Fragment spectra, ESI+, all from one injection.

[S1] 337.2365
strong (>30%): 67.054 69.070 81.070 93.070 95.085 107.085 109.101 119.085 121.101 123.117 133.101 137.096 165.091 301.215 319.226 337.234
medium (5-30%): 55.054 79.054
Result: Unknown. It comes off at 311 s.

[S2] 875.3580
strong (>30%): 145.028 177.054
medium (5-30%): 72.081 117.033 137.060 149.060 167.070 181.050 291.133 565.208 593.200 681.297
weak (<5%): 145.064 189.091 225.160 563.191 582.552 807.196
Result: Unknown. It comes off at 314 s.

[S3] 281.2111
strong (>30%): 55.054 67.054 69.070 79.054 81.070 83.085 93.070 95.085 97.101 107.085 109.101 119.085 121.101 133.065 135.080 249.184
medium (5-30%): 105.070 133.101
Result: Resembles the [M+H-H2O]+ spectrum of FA 18:1;O2 (m/z 297.2424); the precursor differs by -CH4. Ion formula C17H29O3+. Treat the relationship as a lead only. It comes off at 400 s.
Annotated peaks: 55.054 = C4H7+; 67.054 = C5H7+; 69.070 = C5H9+; 79.054 = C6H7+; 81.070 = C6H9+; 83.085 = C6H11+; 93.070 = C7H9+; 95.085 = C7H11+; 97.101 = C7H13+; 105.070 = C8H9+; 107.085 = C8H11+; 109.101 = C8H13+; 119.085 = C9H11+; 121.101 = C9H13+; 133.101 = C10H13+; 135.080 = C9H11O+

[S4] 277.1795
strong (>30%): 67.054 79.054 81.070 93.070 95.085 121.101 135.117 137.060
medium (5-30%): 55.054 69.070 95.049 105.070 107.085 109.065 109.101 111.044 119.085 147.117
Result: Level 3: related to the [M+H]+ ion of 2-(cyclohex-1-en-1-yl)-2-(4-methoxyphenyl)acetic acid, COc1ccc(C(C(=O)O)C2=CCCCC2)cc1, with +C2H6 (+30.0470 Da). Formula C17H24O3, [M+H]+. The link is tentative. It comes off at 437 s.
Annotated peaks: 55.054 = C4H7+; 67.054 = C5H7+; 69.070 = C5H9+; 79.054 = C6H7+; 81.070 = C6H9+; 93.070 = C7H9+; 95.049 = C6H7O+; 95.085 = C7H11+; 105.070 = C8H9+; 107.085 = C8H11+; 109.065 = C7H9O+; 109.101 = C8H13+; 119.085 = C9H11+; 121.101 = C9H13+; 135.117 = C10H15+; 137.060 = C8H9O2+; 147.117 = C11H15+

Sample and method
Species: Mus musculus
Acquired on: Q Exactive
Material: feces
Genotype: heterozygous Baat knockout
Extract: 70% methanol
Study: BAAT knockout mouse metabolome
Keywords: Mouse, bile acid, BAAT
Accession: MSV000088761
